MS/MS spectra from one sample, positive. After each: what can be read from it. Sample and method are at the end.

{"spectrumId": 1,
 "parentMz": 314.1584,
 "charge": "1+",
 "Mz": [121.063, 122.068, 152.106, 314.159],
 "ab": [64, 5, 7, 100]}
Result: C15H24NO6+; most likely C15H23NO6 as [M+H]+. No structure assigned. Estimated probability 0.99. It comes off at 0.3 min.
Peak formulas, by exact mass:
m/z 121.063 C8H9O+ loss of C7H15NO5
m/z 152.106 C9H14NO+ loss of C6H10O5
m/z 314.159 C15H24NO6+ (precursor)
Structure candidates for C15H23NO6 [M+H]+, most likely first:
CNCCc1ccc(OC2OC(CO)C(O)C(O)C2O)cc1 (in silico), p=0.23
none of these, p=0.77

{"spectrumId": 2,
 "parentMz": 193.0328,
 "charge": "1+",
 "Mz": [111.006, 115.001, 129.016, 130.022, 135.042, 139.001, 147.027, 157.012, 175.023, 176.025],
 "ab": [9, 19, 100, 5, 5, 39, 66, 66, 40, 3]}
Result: [M+H]+ of Citric acid (C6H8O7); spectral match. O=C(O)CC(O)(CC(=O)O)C(=O)O A positional isomer or stereoisomer could give the same spectrum. Class: Organic acids and derivatives > Carboxylic acids and derivatives. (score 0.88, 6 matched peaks). It comes off at 0.3 min.
Peak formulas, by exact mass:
m/z 111.006 C5H3O3+ loss of CH6O4
m/z 129.016 C5H5O4+ loss of CH2O2 + H2O
m/z 147.027 C5H7O5+ loss of CH2O2
m/z 157.012 C6H5O5+ loss of 2 H2O
m/z 175.023 C6H7O6+ loss of H2O

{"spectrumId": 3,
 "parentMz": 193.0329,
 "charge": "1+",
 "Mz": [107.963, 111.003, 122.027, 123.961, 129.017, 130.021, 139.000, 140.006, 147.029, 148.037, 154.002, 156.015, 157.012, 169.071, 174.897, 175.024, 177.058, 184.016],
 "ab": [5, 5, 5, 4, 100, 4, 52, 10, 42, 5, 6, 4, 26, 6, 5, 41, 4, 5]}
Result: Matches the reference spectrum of Citric acid. Formula C6H8O7, ion [M+H]+, structure O=C(O)CC(O)(CC(=O)O)C(=O)O. Class: Carboxylic acids and derivatives. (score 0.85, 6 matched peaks). It comes off at 0.4 min.
Peak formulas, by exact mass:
m/z 129.017 C5H5O4+ loss of CH2O2 + H2O
m/z 157.012 C6H5O5+ loss of 2 H2O
m/z 175.024 C6H7O6+ loss of H2O

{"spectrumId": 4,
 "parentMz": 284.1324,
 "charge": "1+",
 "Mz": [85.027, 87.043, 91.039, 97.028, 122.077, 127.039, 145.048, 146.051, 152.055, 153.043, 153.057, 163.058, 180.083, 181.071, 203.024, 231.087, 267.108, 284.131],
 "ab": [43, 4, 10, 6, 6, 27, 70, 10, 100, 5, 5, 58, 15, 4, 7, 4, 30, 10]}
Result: Composition C10H22NO8+; not identified further. Estimated probability 0.99. It comes off at 0.6 min.
Peak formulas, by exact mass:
m/z 85.027 C4H5O2+ loss of C6H17NO6
m/z 91.039 C3H7O3+ loss of C7H15NO5
m/z 97.028 C5H5O2+ loss of C5H17NO6
m/z 127.039 C6H7O3+ loss of C4H15NO5
m/z 145.048 C6H9O4+ loss of C4H13NO4
m/z 152.055 C4H10NO5+ loss of C6H12O3
m/z 163.058 C6H11O5+ loss of C4H11NO3
m/z 284.131 C10H22NO8+ (precursor)

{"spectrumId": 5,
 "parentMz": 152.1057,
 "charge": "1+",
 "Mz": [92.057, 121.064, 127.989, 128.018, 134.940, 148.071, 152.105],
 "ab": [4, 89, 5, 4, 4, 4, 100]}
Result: Composition C9H14NO+; not identified further. Estimated probability 0.98. It comes off at 0.6 min.
Peak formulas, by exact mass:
m/z 121.064 C8H9O+ loss of CH5N
m/z 152.105 C9H14NO+ (precursor)

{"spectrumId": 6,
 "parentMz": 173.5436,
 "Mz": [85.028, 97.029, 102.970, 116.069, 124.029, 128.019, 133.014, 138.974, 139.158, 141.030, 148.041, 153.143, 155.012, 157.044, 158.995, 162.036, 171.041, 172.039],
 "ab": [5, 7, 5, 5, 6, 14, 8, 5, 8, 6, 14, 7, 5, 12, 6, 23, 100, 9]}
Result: No confident match or formula. It comes off at 0.6 min.

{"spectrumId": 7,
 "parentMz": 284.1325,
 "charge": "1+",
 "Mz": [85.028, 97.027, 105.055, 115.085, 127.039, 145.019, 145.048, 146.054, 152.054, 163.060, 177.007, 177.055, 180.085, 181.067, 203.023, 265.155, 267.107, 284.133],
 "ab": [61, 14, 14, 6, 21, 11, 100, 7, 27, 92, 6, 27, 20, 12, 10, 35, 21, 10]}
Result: Composition C10H22NO8+; not identified further. Estimated probability 0.99. It comes off at 0.6 min.
Peak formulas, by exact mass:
m/z 85.028 C4H5O2+ loss of C6H17NO6
m/z 97.027 C5H5O2+ loss of C5H17NO6
m/z 105.055 C4H9O3+ loss of C6H13NO5
m/z 127.039 C6H7O3+ loss of C4H15NO5
m/z 145.048 C6H9O4+ loss of C4H13NO4
m/z 152.054 C4H10NO5+ loss of C6H12O3
m/z 163.060 C6H11O5+ loss of C4H11NO3
m/z 180.085 C6H14NO5+ loss of C4H8O3
m/z 267.107 C10H19O8+ loss of NH3
m/z 284.133 C10H22NO8+ (precursor)

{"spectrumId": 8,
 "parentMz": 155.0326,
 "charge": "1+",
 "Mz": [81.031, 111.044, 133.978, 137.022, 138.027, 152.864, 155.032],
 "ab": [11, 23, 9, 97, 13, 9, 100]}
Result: Composition C7H7O4+; not identified further. Estimated probability 0.92. It comes off at 1.0 min.
Peak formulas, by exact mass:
m/z 81.031 C5H5O+ loss of C2H2O3
m/z 111.044 C6H7O2+ loss of CO2
m/z 137.022 C7H5O3+ loss of H2O
m/z 155.032 C7H7O4+ (precursor)

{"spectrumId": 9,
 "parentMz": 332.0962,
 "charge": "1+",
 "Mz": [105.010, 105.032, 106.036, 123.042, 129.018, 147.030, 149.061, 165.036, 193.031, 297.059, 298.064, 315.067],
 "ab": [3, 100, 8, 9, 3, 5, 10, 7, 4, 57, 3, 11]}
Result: C13H18NO9+; most likely C13H14O9 as [M+NH4]+. No structure assigned. Estimated probability 0.99. It comes off at 1.1 min.
Peak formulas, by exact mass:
m/z 105.032 C7H5O+
m/z 123.042 C7H7O2+
m/z 297.059 C13H13O8+ loss of H2O + NH3
m/z 315.067 C13H15O9+ loss of NH3
Structure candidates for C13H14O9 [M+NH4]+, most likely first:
2-benzoyloxy-3,4,5-trihydroxyhexanedioic acid, O=C(OC(C(=O)O)C(O)C(O)C(O)C(=O)O)c1ccccc1, p=0.50
O=C(OC(C(O)C(=O)O)C(O)C(O)C(=O)O)c1ccccc1 (in silico), p=0.04
none of these, p=0.46

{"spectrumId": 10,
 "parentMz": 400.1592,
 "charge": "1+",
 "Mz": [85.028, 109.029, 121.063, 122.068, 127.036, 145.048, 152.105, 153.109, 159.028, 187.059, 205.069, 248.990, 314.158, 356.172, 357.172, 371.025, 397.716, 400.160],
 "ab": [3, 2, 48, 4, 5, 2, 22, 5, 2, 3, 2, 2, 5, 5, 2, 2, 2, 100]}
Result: C18H26NO9+; most likely C18H25NO9 as [M+H]+. No structure assigned. Likely class: Organooxygen compounds. Estimated probability 0.96. It comes off at 1.1 min.
Peak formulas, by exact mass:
m/z 85.028 C4H5O2+
m/z 121.063 C8H9O+
m/z 145.048 C6H9O4+
m/z 152.105 C9H14NO+
m/z 187.059 C8H11O5+
m/z 205.069 C8H13O6+ loss of C10H13NO3
m/z 314.158 C15H24NO6+ loss of C3H2O3
m/z 400.160 C18H26NO9+ (precursor)
Structure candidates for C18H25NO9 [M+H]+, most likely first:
CNCCc1ccc(OC2OC(COC(=O)CC(=O)O)C(O)C(O)C2O)cc1 (in silico), p=0.22
none of these, p=0.78

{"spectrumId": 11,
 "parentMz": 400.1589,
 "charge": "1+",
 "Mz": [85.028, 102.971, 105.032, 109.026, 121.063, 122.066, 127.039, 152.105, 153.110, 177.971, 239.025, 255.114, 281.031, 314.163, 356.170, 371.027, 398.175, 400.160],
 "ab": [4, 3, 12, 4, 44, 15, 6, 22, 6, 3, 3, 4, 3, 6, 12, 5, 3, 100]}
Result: C18H26NO9+; most likely C18H25NO9 as [M+H]+. No structure assigned. Likely class: Organooxygen compounds. Estimated probability 0.93. It comes off at 1.2 min.
Peak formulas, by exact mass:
m/z 85.028 C4H5O2+
m/z 105.032 C7H5O+
m/z 121.063 C8H9O+
m/z 127.039 C6H7O3+
m/z 152.105 C9H14NO+
m/z 356.170 C17H26NO7+ loss of CO2
m/z 400.160 C18H26NO9+ (precursor)
Structure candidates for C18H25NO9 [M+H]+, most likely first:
CNCCc1ccc(OC2OC(COC(=O)CC(=O)O)C(O)C(O)C2O)cc1 (in silico), p=0.22
none of these, p=0.78

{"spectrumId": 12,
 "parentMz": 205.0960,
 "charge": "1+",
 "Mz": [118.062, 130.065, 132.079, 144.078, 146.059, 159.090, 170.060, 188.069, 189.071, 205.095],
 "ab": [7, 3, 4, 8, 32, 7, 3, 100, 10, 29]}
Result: Putatively Tryptophan (C11H12N2O2, [M+H]+): NC(Cc1c[nH]c2ccccc12)C(=O)O Ambiguous: O=C(O)CNCc1c[nH]c2ccccc12 fits too. Compound class: Indoles and derivatives. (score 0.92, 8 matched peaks). It comes off at 1.3 min.
Peak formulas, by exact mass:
m/z 130.065 C9H8N+ loss of C2H5NO2
m/z 132.079 C9H10N+ loss of C2H3NO2
m/z 146.059 C9H8NO+ loss of C2H5NO
m/z 159.090 C10H11N2+ loss of CH2O2
m/z 170.060 C11H8NO+ loss of H2O + NH3
m/z 188.069 C11H10NO2+ loss of NH3
m/z 205.095 C11H13N2O2+ (precursor)

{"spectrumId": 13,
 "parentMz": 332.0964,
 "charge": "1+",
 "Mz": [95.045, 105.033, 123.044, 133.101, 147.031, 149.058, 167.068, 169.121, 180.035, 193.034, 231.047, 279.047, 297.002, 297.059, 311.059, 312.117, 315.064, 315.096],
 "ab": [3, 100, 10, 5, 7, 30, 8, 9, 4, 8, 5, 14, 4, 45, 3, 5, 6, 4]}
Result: C13H18NO9+; most likely C13H14O9 as [M+NH4]+. No structure assigned. Estimated probability 0.95. It comes off at 1.3 min.
Peak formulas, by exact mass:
m/z 105.033 C7H5O+
m/z 123.044 C7H7O2+
m/z 133.101 C10H13+ loss of C3H5NO9
m/z 149.058 C9H9O2+ loss of C4H9NO7
m/z 167.068 C9H11O3+ loss of C4H7NO6
m/z 169.121 C10H17O2+ loss of C3HNO7
m/z 193.034 C6H9O7+ loss of C7H9NO2
m/z 231.047 C9H11O7+ loss of C4H7NO2
m/z 279.047 C13H11O7+ loss of 2 H2O + NH3
m/z 297.059 C13H13O8+ loss of H2O + NH3
Structure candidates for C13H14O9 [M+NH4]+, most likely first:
2-benzoyloxy-3,4,5-trihydroxyhexanedioic acid, O=C(OC(C(=O)O)C(O)C(O)C(O)C(=O)O)c1ccccc1, p=0.50
O=C(OC(C(O)C(=O)O)C(O)C(O)C(=O)O)c1ccccc1 (in silico), p=0.04
none of these, p=0.46

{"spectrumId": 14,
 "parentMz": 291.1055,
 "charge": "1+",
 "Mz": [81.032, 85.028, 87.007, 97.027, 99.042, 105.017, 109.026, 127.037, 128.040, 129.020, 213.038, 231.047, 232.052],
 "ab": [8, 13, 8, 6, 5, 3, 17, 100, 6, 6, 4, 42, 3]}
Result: Composition C12H19O8+; not identified further. Likely class: Organooxygen compounds. Estimated probability 1.00. It comes off at 1.4 min.
Peak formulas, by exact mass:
m/z 81.032 C5H5O+
m/z 85.028 C4H5O2+
m/z 87.007 C3H3O3+
m/z 97.027 C5H5O2+ loss of C7H14O6
m/z 109.026 C6H5O2+ loss of C6H14O6
m/z 127.037 C6H7O3+ loss of C6H12O5
m/z 213.038 C9H9O6+ loss of C3H10O2
m/z 231.047 C9H11O7+ loss of C3H8O
Structure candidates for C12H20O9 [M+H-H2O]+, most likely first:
CC(C)OC1OC(COC(=O)CC(=O)O)C(O)C(O)C1O (in silico), p=0.18
none of these, p=0.82

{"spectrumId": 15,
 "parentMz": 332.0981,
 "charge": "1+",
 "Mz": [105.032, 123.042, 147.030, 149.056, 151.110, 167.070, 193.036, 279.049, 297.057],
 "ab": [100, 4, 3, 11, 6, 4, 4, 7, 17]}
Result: C13H18NO9+; most likely C13H14O9 as [M+NH4]+. No structure assigned. Estimated probability 0.95. It comes off at 1.4 min.
Peak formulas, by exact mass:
m/z 105.032 C7H5O+
m/z 123.042 C7H7O2+
m/z 151.110 C10H15O+ loss of C3H3NO8
m/z 167.070 C9H11O3+ loss of C4H7NO6
m/z 279.049 C13H11O7+ loss of 2 H2O + NH3
m/z 297.057 C13H13O8+ loss of H2O + NH3
Structure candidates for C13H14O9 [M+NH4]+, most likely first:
2-benzoyloxy-3,4,5-trihydroxyhexanedioic acid, O=C(OC(C(=O)O)C(O)C(O)C(O)C(=O)O)c1ccccc1, p=0.50
O=C(OC(C(O)C(=O)O)C(O)C(O)C(=O)O)c1ccccc1 (in silico), p=0.04
none of these, p=0.46

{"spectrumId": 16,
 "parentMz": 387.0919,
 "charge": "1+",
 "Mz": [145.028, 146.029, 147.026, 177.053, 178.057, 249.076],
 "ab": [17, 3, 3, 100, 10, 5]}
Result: C16H19O11+; most likely C16H18O11 as [M+H]+. No structure assigned. Estimated probability 0.95. It comes off at 1.4 min.
Peak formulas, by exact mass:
m/z 145.028 C9H5O2+
m/z 177.053 C10H9O3+
Structure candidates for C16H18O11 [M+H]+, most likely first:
O-Feruloylgalactaric acid, COc1cc(C=CC(=O)OC(C(=O)O)C(O)C(O)C(O)C(=O)O)ccc1O, p=0.30
none of these, p=0.70

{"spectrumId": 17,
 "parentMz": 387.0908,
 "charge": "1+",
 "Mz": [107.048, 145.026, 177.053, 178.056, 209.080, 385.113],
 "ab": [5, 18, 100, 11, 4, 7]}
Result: C16H19O11+; most likely C16H18O11 as [M+H]+. No structure assigned. Estimated probability 0.97. It comes off at 1.5 min.
Peak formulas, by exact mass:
m/z 107.048 C7H7O+
m/z 145.026 C9H5O2+
m/z 177.053 C10H9O3+
m/z 209.080 C11H13O4+ loss of C5H6O7
Structure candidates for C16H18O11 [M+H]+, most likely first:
O-Feruloylgalactaric acid, COc1cc(C=CC(=O)OC(C(=O)O)C(O)C(O)C(O)C(=O)O)ccc1O, p=0.30
none of these, p=0.70

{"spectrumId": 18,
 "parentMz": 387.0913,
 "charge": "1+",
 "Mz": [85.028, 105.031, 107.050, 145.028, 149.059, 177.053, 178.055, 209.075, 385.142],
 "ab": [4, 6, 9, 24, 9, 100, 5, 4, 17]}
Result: C16H19O11+; most likely C16H18O11 as [M+H]+. No structure assigned. Estimated probability 0.91. It comes off at 1.5 min.
Peak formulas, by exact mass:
m/z 145.028 C9H5O2+
m/z 149.059 C9H9O2+
m/z 177.053 C10H9O3+
Structure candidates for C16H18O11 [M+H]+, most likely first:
O-Feruloylgalactaric acid, COc1cc(C=CC(=O)OC(C(=O)O)C(O)C(O)C(O)C(=O)O)ccc1O, p=0.30
none of these, p=0.70

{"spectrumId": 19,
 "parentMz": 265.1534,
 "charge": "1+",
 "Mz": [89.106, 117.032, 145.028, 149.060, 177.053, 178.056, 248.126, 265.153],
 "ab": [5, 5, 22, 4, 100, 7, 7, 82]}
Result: [M+H]+, C14H20N2O3, COc1cc(C=CC(=O)NCCCCN)ccc1O, Feruloylputrescine [level 2]. Compound class: Phenylpropanoids and polyketides / Cinnamic acids and derivatives. It comes off at 1.5 min.
Peak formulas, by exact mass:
m/z 89.106 C4H13N2+ from *NCCCCN
m/z 117.032 C8H5O+ loss of C6H16N2O2
m/z 145.028 C9H5O2+ loss of C5H16N2O
m/z 149.060 C9H9O2+ from *C=Cc1ccc(O)c(OC)c1
m/z 177.053 C10H9O3+ feruloyl acylium
m/z 248.126 C14H18NO3+ loss of NH3
m/z 265.153 C14H21N2O3+ (precursor)

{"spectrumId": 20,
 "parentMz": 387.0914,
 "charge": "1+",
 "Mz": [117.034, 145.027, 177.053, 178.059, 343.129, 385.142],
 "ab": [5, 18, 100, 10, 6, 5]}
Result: C16H19O11+; most likely C16H18O11 as [M+H]+. No structure assigned. Estimated probability 0.95. It comes off at 1.5 min.
Peak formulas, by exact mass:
m/z 145.027 C9H5O2+
m/z 177.053 C10H9O3+
Structure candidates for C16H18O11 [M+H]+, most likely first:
O-Feruloylgalactaric acid, COc1cc(C=CC(=O)OC(C(=O)O)C(O)C(O)C(O)C(=O)O)ccc1O, p=0.30
none of these, p=0.70

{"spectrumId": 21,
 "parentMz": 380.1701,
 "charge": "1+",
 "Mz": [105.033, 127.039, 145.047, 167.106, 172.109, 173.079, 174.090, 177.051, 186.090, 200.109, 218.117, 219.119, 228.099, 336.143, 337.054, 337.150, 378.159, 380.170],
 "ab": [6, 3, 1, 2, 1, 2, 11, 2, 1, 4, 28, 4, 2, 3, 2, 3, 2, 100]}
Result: C19H26NO7+; most likely C19H25NO7 as [M+H]+. No structure assigned. Estimated probability 0.92. It comes off at 1.6 min.
Peak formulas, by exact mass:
m/z 105.033 C7H5O+
m/z 127.039 C6H7O3+
m/z 145.047 C6H9O4+
m/z 167.106 C10H15O2+
m/z 173.079 C8H13O4+
m/z 174.090 C11H12NO+
m/z 186.090 C12H12NO+ loss of C7H14O6
m/z 218.117 C13H16NO2+ loss of C6H10O5
m/z 228.099 C14H14NO2+ loss of C5H12O5
m/z 336.143 C17H22NO6+ loss of C2H4O
m/z 380.170 C19H26NO7+ (precursor)

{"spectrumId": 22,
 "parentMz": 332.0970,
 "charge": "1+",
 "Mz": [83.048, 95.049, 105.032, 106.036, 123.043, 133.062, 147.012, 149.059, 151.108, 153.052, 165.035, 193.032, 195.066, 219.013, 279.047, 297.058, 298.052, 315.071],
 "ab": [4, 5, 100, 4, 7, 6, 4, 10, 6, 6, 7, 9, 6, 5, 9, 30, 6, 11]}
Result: C13H18NO9+; most likely C13H14O9 as [M+NH4]+. No structure assigned. Estimated probability 0.92. It comes off at 1.6 min.
Peak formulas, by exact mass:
m/z 95.049 C6H7O+
m/z 105.032 C7H5O+
m/z 123.043 C7H7O2+
m/z 149.059 C9H9O2+ loss of C4H9NO7
m/z 193.032 C6H9O7+ loss of C7H9NO2
m/z 219.013 C7H7O8+ loss of C6H11NO
m/z 279.047 C13H11O7+ loss of 2 H2O + NH3
m/z 297.058 C13H13O8+ loss of H2O + NH3
m/z 298.052 C12H12NO8+ loss of CH6O
m/z 315.071 C13H15O9+ loss of NH3
Structure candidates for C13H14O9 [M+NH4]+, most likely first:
2-benzoyloxy-3,4,5-trihydroxyhexanedioic acid, O=C(OC(C(=O)O)C(O)C(O)C(O)C(=O)O)c1ccccc1, p=0.50
O=C(OC(C(O)C(=O)O)C(O)C(O)C(=O)O)c1ccccc1 (in silico), p=0.04
none of these, p=0.46

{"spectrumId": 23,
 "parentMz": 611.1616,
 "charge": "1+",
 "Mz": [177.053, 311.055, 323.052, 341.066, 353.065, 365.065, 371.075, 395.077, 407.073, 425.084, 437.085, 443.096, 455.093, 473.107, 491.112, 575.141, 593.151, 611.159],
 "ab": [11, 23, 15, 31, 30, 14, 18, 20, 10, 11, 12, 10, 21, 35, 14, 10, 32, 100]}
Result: Composition C27H31O16+; not identified further. Estimated probability 1.00. It comes off at 1.7 min.
Peak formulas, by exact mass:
m/z 177.053 C10H9O3+
m/z 311.055 C17H11O6+
m/z 323.052 C18H11O6+
m/z 353.065 C19H13O7+
m/z 371.075 C19H15O8+
m/z 395.077 C14H19O13+
m/z 491.112 C23H23O12+ loss of C4H8O4
m/z 593.151 C27H29O15+ loss of H2O
m/z 611.159 C27H31O16+ (precursor)

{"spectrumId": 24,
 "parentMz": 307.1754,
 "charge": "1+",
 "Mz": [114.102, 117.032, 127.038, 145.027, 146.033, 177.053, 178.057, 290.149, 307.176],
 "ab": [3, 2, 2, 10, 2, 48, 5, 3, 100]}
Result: C15H22N4O3, [M+H]+: Feruloyl agmatine or an isomer (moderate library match). COc1cc(C=CC(=O)NCCCCN=C(N)N)ccc1O. Class: Cinnamic acids and derivatives. It comes off at 1.8 min.
Peak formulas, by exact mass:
m/z 114.102 C5H12N3+ loss of C10H11NO3
m/z 117.032 C8H5O+ loss of C7H18N4O2
m/z 145.027 C9H5O2+ loss of C6H18N4O
m/z 177.053 C10H9O3+ loss of C5H14N4
m/z 290.149 C15H20N3O3+ loss of NH3
m/z 307.176 C15H23N4O3+ (precursor)

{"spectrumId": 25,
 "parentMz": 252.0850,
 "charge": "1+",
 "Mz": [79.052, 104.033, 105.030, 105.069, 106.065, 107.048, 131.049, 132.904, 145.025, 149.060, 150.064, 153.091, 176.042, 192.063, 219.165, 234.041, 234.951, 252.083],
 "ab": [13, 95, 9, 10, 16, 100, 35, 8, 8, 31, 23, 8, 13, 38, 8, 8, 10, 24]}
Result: C12H14NO5+; most likely C12H13NO5 as [M+H]+. No structure assigned. Estimated probability 0.93. It comes off at 1.8 min.
Peak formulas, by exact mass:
m/z 104.033 C3H6NO3+ loss of C9H8O2
m/z 105.069 C8H9+ loss of C4H5NO5
m/z 106.065 C7H8N+ loss of C5H6O5
m/z 107.048 C7H7O+ loss of C5H7NO4
m/z 131.049 C9H7O+ loss of C3H7NO4
m/z 149.060 C9H9O2+ loss of C3H5NO3
m/z 153.091 C9H13O2+ loss of C3HNO3
m/z 192.063 C10H10NO3+ loss of C2H4O2
m/z 252.083 C12H14NO5+ (precursor)
Structure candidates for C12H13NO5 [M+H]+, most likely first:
O=C(O)CC(=O)NC(CC(=O)O)c1ccccc1 (in silico), p=0.21
none of these, p=0.79

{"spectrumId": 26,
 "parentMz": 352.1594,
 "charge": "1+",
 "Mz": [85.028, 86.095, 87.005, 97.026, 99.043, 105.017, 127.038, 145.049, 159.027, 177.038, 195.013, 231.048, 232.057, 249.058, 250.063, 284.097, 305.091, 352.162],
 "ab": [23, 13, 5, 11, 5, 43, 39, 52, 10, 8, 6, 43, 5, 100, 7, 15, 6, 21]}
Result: C14H26NO9+; most likely C14H22O9 as [M+NH4]+. No structure assigned. Estimated probability 0.96. It comes off at 1.8 min.
Peak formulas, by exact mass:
m/z 85.028 C4H5O2+
m/z 99.043 C5H7O2+
m/z 105.017 C3H5O4+
m/z 127.038 C6H7O3+
m/z 145.049 C6H9O4+
m/z 159.027 C6H7O5+ loss of C8H19NO4
m/z 177.038 C6H9O6+ loss of C8H17NO3
m/z 195.013 C5H7O8+ loss of C9H19NO
m/z 249.058 C9H13O8+ loss of C5H13NO
m/z 284.097 C9H18NO9+ loss of C5H8
Structure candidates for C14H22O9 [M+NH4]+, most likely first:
CC(C)=CCOC1OC(COC(=O)CC(=O)O)C(O)C(O)C1O (in silico), p=0.08
C=CC(C)(C)OC1OC(COC(=O)CC(=O)O)C(O)C(O)C1O (in silico), p=0.03
none of these, p=0.89

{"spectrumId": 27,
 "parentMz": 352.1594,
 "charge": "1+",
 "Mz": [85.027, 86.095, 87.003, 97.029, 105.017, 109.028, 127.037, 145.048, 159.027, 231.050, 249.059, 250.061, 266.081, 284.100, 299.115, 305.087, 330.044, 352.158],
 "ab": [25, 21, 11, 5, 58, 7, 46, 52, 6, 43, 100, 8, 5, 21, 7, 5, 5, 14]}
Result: Composition C14H26NO9+; not identified further. Estimated probability 0.99. It comes off at 1.8 min.
Peak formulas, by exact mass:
m/z 85.027 C4H5O2+
m/z 97.029 C5H5O2+
m/z 105.017 C3H5O4+
m/z 109.028 C6H5O2+
m/z 127.037 C6H7O3+
m/z 145.048 C6H9O4+
m/z 159.027 C6H7O5+ loss of C8H19NO4
m/z 249.059 C9H13O8+ loss of C5H13NO
m/z 352.158 C14H26NO9+ (precursor)

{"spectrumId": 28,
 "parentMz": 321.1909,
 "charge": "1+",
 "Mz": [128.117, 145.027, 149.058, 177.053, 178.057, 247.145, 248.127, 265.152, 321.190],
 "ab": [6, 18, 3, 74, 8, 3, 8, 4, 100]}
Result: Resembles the [M+H]+ spectrum of Feruloyl agmatine (COc1cc(C=CC(=O)NCCCCN=C(N)N)ccc1O, m/z 307.1765); the precursor differs by +CH2. That gives C16H24N4O3 ([M+H]+). The link is tentative. It comes off at 1.9 min.
Peak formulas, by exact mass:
m/z 128.117 C6H14N3+ loss of C10H11NO3
m/z 145.027 C9H5O2+ loss of C7H20N4O
m/z 149.058 C9H9O2+ loss of C7H16N4O
m/z 177.053 C10H9O3+ loss of C6H16N4
m/z 248.127 C14H18NO3+ loss of C2H7N3
m/z 321.190 C16H25N4O3+ (precursor)

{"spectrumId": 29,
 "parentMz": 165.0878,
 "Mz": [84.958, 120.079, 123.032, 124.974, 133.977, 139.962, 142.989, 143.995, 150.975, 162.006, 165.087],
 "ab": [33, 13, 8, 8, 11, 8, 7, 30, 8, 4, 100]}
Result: Unassigned. It comes off at 2.0 min.

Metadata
Sample origin: Citrus sinensis
Instrument: maXis 4G
Preparation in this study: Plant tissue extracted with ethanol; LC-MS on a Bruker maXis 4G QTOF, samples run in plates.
Sample metadata: hlb disease rating: 3; strain: Temple; genotype: rootstock: Cleopatra Mandarin; material: Roots
Title: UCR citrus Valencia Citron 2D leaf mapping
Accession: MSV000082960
